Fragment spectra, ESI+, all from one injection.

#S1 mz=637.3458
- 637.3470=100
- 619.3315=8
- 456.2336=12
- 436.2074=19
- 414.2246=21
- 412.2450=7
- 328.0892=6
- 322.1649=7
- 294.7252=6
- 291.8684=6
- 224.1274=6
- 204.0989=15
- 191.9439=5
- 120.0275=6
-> Unknown. Retention time: 4.5 min.

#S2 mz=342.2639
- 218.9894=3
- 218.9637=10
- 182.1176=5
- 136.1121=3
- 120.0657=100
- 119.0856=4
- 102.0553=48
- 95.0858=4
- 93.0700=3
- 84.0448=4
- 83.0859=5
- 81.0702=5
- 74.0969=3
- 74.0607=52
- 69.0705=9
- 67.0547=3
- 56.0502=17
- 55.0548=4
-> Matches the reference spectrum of FA 15:1 amide of threonine: C19H35NO4, ion [M+H]+. Retention time: 4.5 min.
Peaks:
m/z 120.0657 C4H10NO3+
m/z 102.0553 C4H8NO2+
m/z 95.0858 C7H11+
m/z 93.0700 C7H9+
m/z 84.0448 C4H6NO+
m/z 83.0859 C6H11+
m/z 81.0702 C6H9+
m/z 74.0607 C3H8NO+
m/z 69.0705 C5H9+
m/z 67.0547 C5H7+
m/z 56.0502 C3H6N+
m/z 55.0548 C4H7+

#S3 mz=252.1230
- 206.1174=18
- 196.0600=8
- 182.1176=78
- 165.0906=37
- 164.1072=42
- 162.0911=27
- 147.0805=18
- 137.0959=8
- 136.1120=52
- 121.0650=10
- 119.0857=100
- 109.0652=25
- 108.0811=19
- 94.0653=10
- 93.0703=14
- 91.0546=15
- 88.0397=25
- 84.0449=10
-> Ion formula C13H18NO4+; adduct and structure open. Confidence 1.00. Retention time: 4.5 min.
Peaks:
m/z 206.1174 C12H16NO2+ loss of CH2O2
m/z 196.0600 C9H10NO4+ loss of C4H8
m/z 182.1176 C10H16NO2+ loss of C3H2O2
m/z 165.0906 C10H13O2+ loss of C3H5NO2
m/z 164.1072 C10H14NO+ loss of C3H4O3
m/z 162.0911 C10H12NO+ loss of C3H6O3
m/z 147.0805 C10H11O+
m/z 137.0959 C9H13O+
m/z 136.1120 C9H14N+
m/z 121.0650 C8H9O+
m/z 119.0857 C9H11+
m/z 109.0652 C7H9O+
m/z 108.0811 C7H10N+
m/z 94.0653 C6H8N+
m/z 93.0703 C7H9+
m/z 91.0546 C7H7+
m/z 88.0397 C3H6NO2+
m/z 84.0449 C4H6NO+

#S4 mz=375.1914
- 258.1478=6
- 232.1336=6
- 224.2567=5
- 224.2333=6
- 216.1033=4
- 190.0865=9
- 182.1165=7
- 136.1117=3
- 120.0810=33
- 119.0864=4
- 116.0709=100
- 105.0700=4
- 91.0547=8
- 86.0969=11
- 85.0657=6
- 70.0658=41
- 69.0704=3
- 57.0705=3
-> Ion C20H27N2O5+, likely [M+H]+ of C20H26N2O5; structure open. Confidence 0.97. Retention time: 4.5 min.
Structure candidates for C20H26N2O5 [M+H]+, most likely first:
CC(C)CC(=O)C(=O)NC(Cc1ccccc1)C(=O)N1CCCC1C(=O)O (in silico), p=11%
CCC(C)C(=O)C(=O)NC(Cc1ccccc1)C(=O)N1CCCC1C(=O)O (in silico), p=8%
not listed, p=81%
Peaks:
m/z 232.1336 C14H18NO2+
m/z 190.0865 C11H12NO2+
m/z 120.0810 C8H10N+
m/z 116.0709 C5H10NO2+
m/z 91.0547 C7H7+
m/z 86.0969 C5H12N+
m/z 85.0657 C5H9O+
m/z 70.0658 C4H8N+

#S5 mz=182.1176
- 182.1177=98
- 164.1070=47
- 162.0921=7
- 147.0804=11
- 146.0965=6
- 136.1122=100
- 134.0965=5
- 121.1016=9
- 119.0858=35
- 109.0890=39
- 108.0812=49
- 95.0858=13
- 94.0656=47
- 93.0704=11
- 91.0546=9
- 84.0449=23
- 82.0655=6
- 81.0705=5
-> Ion formula C10H16NO2+; adduct and structure open. Confidence 1.00. Retention time: 4.5 min.
Peaks:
m/z 182.1177 C10H16NO2+ (precursor)
m/z 164.1070 C10H14NO+ loss of H2O
m/z 147.0804 C10H11O+ loss of H2O + NH3
m/z 146.0965 C10H12N+ loss of 2 H2O
m/z 136.1122 C9H14N+ loss of CH2O2
m/z 134.0965 C9H12N+ loss of CH4O2
m/z 121.1016 C9H13+ loss of CH3NO2
m/z 119.0858 C9H11+ loss of CH5NO2
m/z 108.0812 C7H10N+ loss of C3H6O2
m/z 95.0858 C7H11+ loss of C3H5NO2
m/z 94.0656 C6H8N+ loss of C4H8O2
m/z 93.0704 C7H9+ loss of C3H7NO2
m/z 91.0546 C7H7+ loss of C3H9NO2
m/z 84.0449 C4H6NO+ loss of C6H10O
m/z 82.0655 C5H8N+
m/z 81.0705 C6H9+

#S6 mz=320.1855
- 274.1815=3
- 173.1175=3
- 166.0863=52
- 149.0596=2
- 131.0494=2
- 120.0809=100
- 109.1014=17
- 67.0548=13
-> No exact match. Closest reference: 3-hydroxynonanoyl phenylalanine, CCCCCCC(O)CC(=O)NC(Cc1ccccc1)C(=O)O ([M+H]+ 322.2013), shifted by -2.0157 (-H2). Likely C18H25NO4, observed as [M+H]+. Reads as two fewer hydrogens (one more ring or double bond). The link is tentative. Retention time: 4.5 min.
Peaks:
m/z 274.1815 C17H24NO2+ loss of CH2O2
m/z 166.0863 C9H12NO2+
m/z 149.0596 C9H9O2+
m/z 131.0494 C9H7O+
m/z 120.0809 C8H10N+
m/z 109.1014 C8H13+
m/z 67.0548 C5H7+

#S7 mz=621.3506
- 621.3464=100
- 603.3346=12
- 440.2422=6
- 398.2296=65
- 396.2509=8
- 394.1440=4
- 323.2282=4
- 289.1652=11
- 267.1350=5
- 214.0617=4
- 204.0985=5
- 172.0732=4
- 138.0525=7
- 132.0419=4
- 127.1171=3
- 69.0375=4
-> No confident match or formula. Retention time: 4.5 min.

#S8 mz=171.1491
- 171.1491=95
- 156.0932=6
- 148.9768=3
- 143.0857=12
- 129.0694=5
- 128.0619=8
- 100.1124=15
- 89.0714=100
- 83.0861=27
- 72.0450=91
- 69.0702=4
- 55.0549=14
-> Ion C9H19N2O+, likely [M+H]+ of C9H18N2O; structure open. Confidence 0.91. Retention time: 4.5 min.
Structure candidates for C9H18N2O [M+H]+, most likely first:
3-Cyclohexyl-1,1-dimethylurea, CN(C)C(=O)NC1CCCCC1, p=49%
not listed, p=51%
Peaks:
m/z 171.1491 C9H19N2O+ (precursor)
m/z 100.1124 C6H14N+ loss of C3H5NO
m/z 89.0714 C3H9N2O+ loss of C6H10
m/z 83.0861 C6H11+ loss of C3H8N2O
m/z 72.0450 C3H6NO+ loss of C6H13N
m/z 69.0702 C5H9+
m/z 55.0549 C4H7+

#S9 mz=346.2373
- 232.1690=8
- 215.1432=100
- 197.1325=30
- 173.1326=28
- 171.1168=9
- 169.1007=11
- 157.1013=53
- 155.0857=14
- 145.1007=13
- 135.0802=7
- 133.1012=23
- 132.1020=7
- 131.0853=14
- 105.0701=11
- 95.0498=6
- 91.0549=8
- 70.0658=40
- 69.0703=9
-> Ion formula C21H32NO3+; adduct and structure open. Confidence 1.00. Retention time: 4.6 min.
Peaks:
m/z 215.1432 C15H19O+
m/z 197.1325 C15H17+
m/z 173.1326 C13H17+
m/z 171.1168 C13H15+
m/z 169.1007 C13H13+
m/z 157.1013 C12H13+
m/z 155.0857 C12H11+
m/z 145.1007 C11H13+
m/z 135.0802 C9H11O+
m/z 133.1012 C10H13+
m/z 132.1020 C6H14NO2+
m/z 131.0853 C10H11+
m/z 105.0701 C8H9+
m/z 95.0498 C6H7O+
m/z 91.0549 C7H7+
m/z 70.0658 C4H8N+
m/z 69.0703 C5H9+

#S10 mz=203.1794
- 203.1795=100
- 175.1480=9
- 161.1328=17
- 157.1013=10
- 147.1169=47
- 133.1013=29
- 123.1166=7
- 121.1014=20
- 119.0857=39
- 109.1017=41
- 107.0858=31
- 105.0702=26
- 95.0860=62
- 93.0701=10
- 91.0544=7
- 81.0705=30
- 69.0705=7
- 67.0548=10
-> Ion formula C15H23+; adduct and structure open. Confidence 1.00. Retention time: 4.6 min.
Peaks:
m/z 203.1795 C15H23+ (precursor)
m/z 175.1480 C13H19+ loss of C2H4
m/z 161.1328 C12H17+ loss of C3H6
m/z 147.1169 C11H15+ loss of C4H8
m/z 133.1013 C10H13+ loss of C5H10
m/z 123.1166 C9H15+ loss of C6H8
m/z 121.1014 C9H13+ loss of C6H10
m/z 119.0857 C9H11+ loss of C6H12
m/z 109.1017 C8H13+ loss of C7H10
m/z 107.0858 C8H11+ loss of C7H12
m/z 105.0702 C8H9+ loss of C7H14
m/z 95.0860 C7H11+
m/z 93.0701 C7H9+
m/z 91.0544 C7H7+
m/z 81.0705 C6H9+
m/z 69.0705 C5H9+
m/z 67.0548 C5H7+

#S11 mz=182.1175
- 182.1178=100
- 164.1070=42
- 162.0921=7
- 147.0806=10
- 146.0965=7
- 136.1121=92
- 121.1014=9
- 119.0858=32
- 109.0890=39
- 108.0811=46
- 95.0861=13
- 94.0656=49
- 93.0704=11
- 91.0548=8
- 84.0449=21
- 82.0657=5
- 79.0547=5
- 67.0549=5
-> Ion formula C10H16NO2+; adduct and structure open. Confidence 1.00. Retention time: 4.6 min.
Peaks:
m/z 182.1178 C10H16NO2+ (precursor)
m/z 164.1070 C10H14NO+ loss of H2O
m/z 147.0806 C10H11O+ loss of H2O + NH3
m/z 146.0965 C10H12N+ loss of 2 H2O
m/z 136.1121 C9H14N+ loss of CH2O2
m/z 121.1014 C9H13+ loss of CH3NO2
m/z 119.0858 C9H11+ loss of CH5NO2
m/z 108.0811 C7H10N+ loss of C3H6O2
m/z 95.0861 C7H11+ loss of C3H5NO2
m/z 94.0656 C6H8N+ loss of C4H8O2
m/z 93.0704 C7H9+ loss of C3H7NO2
m/z 91.0548 C7H7+ loss of C3H9NO2
m/z 84.0449 C4H6NO+ loss of C6H10O
m/z 82.0657 C5H8N+
m/z 79.0547 C6H7+
m/z 67.0549 C5H7+

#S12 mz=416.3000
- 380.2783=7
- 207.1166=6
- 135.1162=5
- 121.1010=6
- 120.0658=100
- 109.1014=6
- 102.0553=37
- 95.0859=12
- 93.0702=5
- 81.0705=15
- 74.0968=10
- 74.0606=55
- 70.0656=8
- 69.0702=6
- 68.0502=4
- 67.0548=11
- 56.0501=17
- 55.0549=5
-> Ion C22H42NO6+, likely [M+H]+ of C22H41NO6; structure open. Confidence 0.96. Retention time: 4.6 min.
Peaks:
m/z 207.1166 C16H15+
m/z 135.1162 C10H15+
m/z 121.1010 C9H13+
m/z 120.0658 C4H10NO3+
m/z 109.1014 C8H13+
m/z 102.0553 C4H8NO2+
m/z 95.0859 C7H11+
m/z 93.0702 C7H9+
m/z 81.0705 C6H9+
m/z 74.0968 C4H12N+
m/z 74.0606 C3H8NO+
m/z 70.0656 C4H8N+
m/z 69.0702 C5H9+
m/z 68.0502 C4H6N+
m/z 67.0548 C5H7+
m/z 56.0501 C3H6N+
m/z 55.0549 C4H7+

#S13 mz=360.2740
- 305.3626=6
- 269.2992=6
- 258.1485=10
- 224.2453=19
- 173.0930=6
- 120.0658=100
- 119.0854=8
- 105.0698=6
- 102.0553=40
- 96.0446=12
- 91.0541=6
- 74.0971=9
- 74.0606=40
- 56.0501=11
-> Ion C19H38NO5+, likely [M+H]+ of C19H37NO5; structure open. Confidence 0.94. Retention time: 4.6 min.
Structure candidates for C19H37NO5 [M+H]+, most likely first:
CC(O)C(NC(=O)CCCCCCCCCCCCCCO)C(=O)O (in silico), p=14%
CCCCCCC(O)CCCCCCCC(=O)NC(C(=O)O)C(C)O (in silico), p=5%
not listed, p=81%
Peaks:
m/z 120.0658 C4H10NO3+
m/z 119.0854 C9H11+
m/z 105.0698 C8H9+
m/z 102.0553 C4H8NO2+
m/z 96.0446 C5H6NO+
m/z 91.0541 C7H7+
m/z 74.0971 C4H12N+
m/z 74.0606 C3H8NO+
m/z 56.0501 C3H6N+

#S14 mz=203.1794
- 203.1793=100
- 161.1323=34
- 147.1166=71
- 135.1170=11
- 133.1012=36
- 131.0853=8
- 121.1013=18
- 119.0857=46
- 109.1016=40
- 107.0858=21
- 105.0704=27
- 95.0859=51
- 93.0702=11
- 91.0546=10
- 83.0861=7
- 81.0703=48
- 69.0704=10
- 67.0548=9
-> Ion formula C15H23+; adduct and structure open. Confidence 1.00. Retention time: 4.7 min.
Peaks:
m/z 203.1793 C15H23+ (precursor)
m/z 161.1323 C12H17+ loss of C3H6
m/z 147.1166 C11H15+ loss of C4H8
m/z 135.1170 C10H15+ loss of C5H8
m/z 133.1012 C10H13+ loss of C5H10
m/z 131.0853 C10H11+ loss of C5H12
m/z 121.1013 C9H13+ loss of C6H10
m/z 119.0857 C9H11+ loss of C6H12
m/z 109.1016 C8H13+ loss of C7H10
m/z 107.0858 C8H11+ loss of C7H12
m/z 105.0704 C8H9+ loss of C7H14
m/z 95.0859 C7H11+
m/z 93.0702 C7H9+
m/z 91.0546 C7H7+
m/z 83.0861 C6H11+
m/z 81.0703 C6H9+
m/z 69.0704 C5H9+
m/z 67.0548 C5H7+

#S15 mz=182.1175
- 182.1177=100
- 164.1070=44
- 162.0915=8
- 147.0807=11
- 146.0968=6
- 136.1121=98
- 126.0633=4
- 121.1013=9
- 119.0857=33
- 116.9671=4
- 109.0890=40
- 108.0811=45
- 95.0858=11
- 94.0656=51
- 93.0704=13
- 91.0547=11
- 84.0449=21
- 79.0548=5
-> Ion formula C10H16NO2+; adduct and structure open. Confidence 1.00. Retention time: 4.7 min.
Peaks:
m/z 182.1177 C10H16NO2+ (precursor)
m/z 164.1070 C10H14NO+ loss of H2O
m/z 147.0807 C10H11O+ loss of H2O + NH3
m/z 146.0968 C10H12N+ loss of 2 H2O
m/z 136.1121 C9H14N+ loss of CH2O2
m/z 121.1013 C9H13+ loss of CH3NO2
m/z 119.0857 C9H11+ loss of CH5NO2
m/z 108.0811 C7H10N+ loss of C3H6O2
m/z 95.0858 C7H11+ loss of C3H5NO2
m/z 94.0656 C6H8N+ loss of C4H8O2
m/z 93.0704 C7H9+ loss of C3H7NO2
m/z 91.0547 C7H7+ loss of C3H9NO2
m/z 84.0449 C4H6NO+ loss of C6H10O
m/z 79.0548 C6H7+

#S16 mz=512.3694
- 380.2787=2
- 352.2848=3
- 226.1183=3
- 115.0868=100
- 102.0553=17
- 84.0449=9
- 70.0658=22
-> Ion formula C27H50N3O6+; adduct and structure open. Confidence 0.97. Retention time: 4.8 min.
Peaks:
m/z 115.0868 C5H11N2O+
m/z 102.0553 C4H8NO2+
m/z 84.0449 C4H6NO+
m/z 70.0658 C4H8N+

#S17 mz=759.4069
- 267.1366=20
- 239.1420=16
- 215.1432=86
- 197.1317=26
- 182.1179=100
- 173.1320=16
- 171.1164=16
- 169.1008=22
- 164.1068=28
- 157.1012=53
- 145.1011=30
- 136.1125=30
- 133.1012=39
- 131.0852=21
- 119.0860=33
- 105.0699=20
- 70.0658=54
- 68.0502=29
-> C40H50F3N10O2+ fits the precursor and fragments; [M+H]+ of C40H49F3N10O2. Structure not assigned. Retention time: 4.8 min.
Peaks:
m/z 239.1420 C10H16FN6+
m/z 182.1179 C10H16NO2+
m/z 173.1320 C13H17+
m/z 145.1011 C11H13+
m/z 133.1012 C10H13+
m/z 131.0852 C10H11+
m/z 105.0699 C8H9+
m/z 70.0658 C4H8N+
m/z 68.0502 C4H6N+

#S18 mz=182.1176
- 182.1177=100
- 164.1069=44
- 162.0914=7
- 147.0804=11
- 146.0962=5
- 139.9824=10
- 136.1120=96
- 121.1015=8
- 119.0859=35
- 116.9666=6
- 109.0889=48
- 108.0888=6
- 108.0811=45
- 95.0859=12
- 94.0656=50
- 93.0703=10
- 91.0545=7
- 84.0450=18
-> Ion formula C10H16NO2+; adduct and structure open. Confidence 1.00. Retention time: 4.8 min.
Peaks:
m/z 182.1177 C10H16NO2+ (precursor)
m/z 164.1069 C10H14NO+ loss of H2O
m/z 147.0804 C10H11O+ loss of H2O + NH3
m/z 146.0962 C10H12N+ loss of 2 H2O
m/z 136.1120 C9H14N+ loss of CH2O2
m/z 121.1015 C9H13+ loss of CH3NO2
m/z 119.0859 C9H11+ loss of CH5NO2
m/z 108.0811 C7H10N+ loss of C3H6O2
m/z 95.0859 C7H11+ loss of C3H5NO2
m/z 94.0656 C6H8N+ loss of C4H8O2
m/z 93.0703 C7H9+ loss of C3H7NO2
m/z 91.0545 C7H7+ loss of C3H9NO2
m/z 84.0450 C4H6NO+ loss of C6H10O

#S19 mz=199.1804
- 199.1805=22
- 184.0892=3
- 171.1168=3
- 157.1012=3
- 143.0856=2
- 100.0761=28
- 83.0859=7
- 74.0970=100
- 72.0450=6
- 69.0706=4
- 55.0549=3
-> Ion C11H23N2O+, likely [M+H]+ of C11H22N2O; structure open. Confidence 0.96. Retention time: 4.8 min.
Structure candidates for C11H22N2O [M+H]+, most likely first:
3-cyclohexyl-1,1-diethylurea, CCN(CC)C(=O)NC1CCCCC1, p=20%
not listed, p=80%
Peaks:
m/z 199.1805 C11H23N2O+ (precursor)
m/z 100.0761 C5H10NO+ loss of C6H13N
m/z 83.0859 C6H11+
m/z 74.0970 C4H12N+
m/z 72.0450 C3H6NO+
m/z 69.0706 C5H9+

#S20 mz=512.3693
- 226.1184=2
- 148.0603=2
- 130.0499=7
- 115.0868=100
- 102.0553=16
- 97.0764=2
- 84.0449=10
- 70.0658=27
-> Ion formula C27H50N3O6+; adduct and structure open. Confidence 0.97. Retention time: 4.8 min.
Peaks:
m/z 130.0499 C5H8NO3+
m/z 115.0868 C5H11N2O+
m/z 102.0553 C4H8NO2+
m/z 84.0449 C4H6NO+
m/z 70.0658 C4H8N+

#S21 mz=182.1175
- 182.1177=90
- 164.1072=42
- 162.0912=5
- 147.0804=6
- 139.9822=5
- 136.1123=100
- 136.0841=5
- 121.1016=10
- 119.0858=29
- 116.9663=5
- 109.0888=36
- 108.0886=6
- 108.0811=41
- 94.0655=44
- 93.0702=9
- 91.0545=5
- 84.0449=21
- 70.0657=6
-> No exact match. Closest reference: 2-Hydroxy-N-phenylpropanamide, CC(O)C(=O)Nc1ccccc1 ([M+H]+ 166.0863), shifted by +16.0313 (+CH4). Likely C10H15NO2, observed as [M+H]+. Treat the relationship as a lead only. Retention time: 4.9 min.
Peaks:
m/z 182.1177 C10H16NO2+ (precursor)
m/z 164.1072 C10H14NO+ loss of H2O
m/z 136.1123 C9H14N+ loss of CH2O2
m/z 121.1016 C9H13+ loss of CH3NO2
m/z 119.0858 C9H11+ loss of CH5NO2
m/z 108.0811 C7H10N+ loss of C3H6O2
m/z 94.0655 C6H8N+ loss of C4H8O2
m/z 93.0702 C7H9+ loss of C3H7NO2
m/z 91.0545 C7H7+ loss of C3H9NO2

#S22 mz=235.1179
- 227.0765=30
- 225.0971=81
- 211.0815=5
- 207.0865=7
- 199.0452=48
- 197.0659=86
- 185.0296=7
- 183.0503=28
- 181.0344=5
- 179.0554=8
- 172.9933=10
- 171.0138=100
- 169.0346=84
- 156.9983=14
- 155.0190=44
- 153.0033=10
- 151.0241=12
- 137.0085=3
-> No annotation. Retention time: 4.9 min.

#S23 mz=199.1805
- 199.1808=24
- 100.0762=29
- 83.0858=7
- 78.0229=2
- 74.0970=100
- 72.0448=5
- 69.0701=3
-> Ion C11H23N2O+, likely [M+H]+ of C11H22N2O; structure open. Confidence 0.96. Retention time: 5.0 min.
Structure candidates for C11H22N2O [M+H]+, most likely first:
3-cyclohexyl-1,1-diethylurea, CCN(CC)C(=O)NC1CCCCC1, p=20%
not listed, p=80%
Peaks:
m/z 199.1808 C11H23N2O+ (precursor)
m/z 100.0762 C5H10NO+ loss of C6H13N
m/z 83.0858 C6H11+
m/z 74.0970 C4H12N+
m/z 72.0448 C3H6NO+

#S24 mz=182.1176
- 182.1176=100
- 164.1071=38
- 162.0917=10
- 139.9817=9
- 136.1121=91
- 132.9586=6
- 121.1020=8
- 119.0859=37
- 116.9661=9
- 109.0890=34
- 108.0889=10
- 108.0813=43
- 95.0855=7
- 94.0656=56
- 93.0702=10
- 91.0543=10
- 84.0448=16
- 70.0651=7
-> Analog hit: 2-Hydroxy-N-phenylpropanamide | CC(O)C(=O)Nc1ccccc1 | [M+H]+ | delta +16.0313 | +CH4. That gives C10H15NO2 ([M+H]+). The link is tentative. Retention time: 5.0 min.
Peaks:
m/z 182.1176 C10H16NO2+ (precursor)
m/z 164.1071 C10H14NO+ loss of H2O
m/z 136.1121 C9H14N+ loss of CH2O2
m/z 121.1020 C9H13+ loss of CH3NO2
m/z 119.0859 C9H11+ loss of CH5NO2
m/z 108.0813 C7H10N+ loss of C3H6O2
m/z 95.0855 C7H11+ loss of C3H5NO2
m/z 94.0656 C6H8N+ loss of C4H8O2
m/z 93.0702 C7H9+ loss of C3H7NO2
m/z 91.0543 C7H7+ loss of C3H9NO2

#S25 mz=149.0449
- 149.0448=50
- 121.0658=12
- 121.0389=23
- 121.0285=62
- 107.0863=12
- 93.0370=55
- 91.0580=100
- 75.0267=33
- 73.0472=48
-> Unknown. Retention time: 5.0 min.

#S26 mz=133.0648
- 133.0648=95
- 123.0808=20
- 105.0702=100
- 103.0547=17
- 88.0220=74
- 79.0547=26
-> Ion formula C9H9O+; adduct and structure open. Confidence 1.00. Retention time: 5.0 min.
Peaks:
m/z 133.0648 C9H9O+ (precursor)
m/z 105.0702 C8H9+ loss of CO
m/z 103.0547 C8H7+ loss of CH2O
m/z 79.0547 C6H7+ loss of C3H2O

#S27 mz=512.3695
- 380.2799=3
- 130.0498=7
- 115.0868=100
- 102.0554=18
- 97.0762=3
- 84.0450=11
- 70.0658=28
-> Ion formula C27H50N3O6+; adduct and structure open. Likely class: Carboxylic acids and derivatives. Confidence 0.97. Retention time: 5.0 min.
Peaks:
m/z 130.0498 C5H8NO3+
m/z 115.0868 C5H11N2O+
m/z 102.0554 C4H8NO2+
m/z 84.0450 C4H6NO+
m/z 70.0658 C4H8N+

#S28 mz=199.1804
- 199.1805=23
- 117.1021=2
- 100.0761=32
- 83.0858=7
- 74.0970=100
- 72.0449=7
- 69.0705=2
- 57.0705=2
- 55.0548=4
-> Ion C11H23N2O+, likely [M+H]+ of C11H22N2O; structure open. Confidence 0.96. Retention time: 5.0 min.
Structure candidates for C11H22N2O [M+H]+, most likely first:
3-cyclohexyl-1,1-diethylurea, CCN(CC)C(=O)NC1CCCCC1, p=20%
not listed, p=80%
Peaks:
m/z 199.1805 C11H23N2O+ (precursor)
m/z 100.0761 C5H10NO+ loss of C6H13N
m/z 83.0858 C6H11+
m/z 74.0970 C4H12N+
m/z 72.0449 C3H6NO+

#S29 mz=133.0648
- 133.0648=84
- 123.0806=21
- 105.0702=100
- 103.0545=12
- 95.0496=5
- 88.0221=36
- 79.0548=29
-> Ion formula C9H9O+; adduct and structure open. Confidence 1.00. Retention time: 5.1 min.
Peaks:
m/z 133.0648 C9H9O+ (precursor)
m/z 105.0702 C8H9+ loss of CO
m/z 103.0545 C8H7+ loss of CH2O
m/z 95.0496 C6H7O+ loss of C3H2
m/z 79.0548 C6H7+ loss of C3H2O

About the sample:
Organisms in the study include: Botrytis cinerea, Bacillus subtilis
Acquired on: Q Exactive HF
Study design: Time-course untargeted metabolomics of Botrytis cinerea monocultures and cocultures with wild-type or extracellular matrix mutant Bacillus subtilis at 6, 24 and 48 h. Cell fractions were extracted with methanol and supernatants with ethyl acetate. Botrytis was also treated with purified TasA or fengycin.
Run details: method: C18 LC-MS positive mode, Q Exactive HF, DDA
Study: Botrytis-Bacillus - Interaction
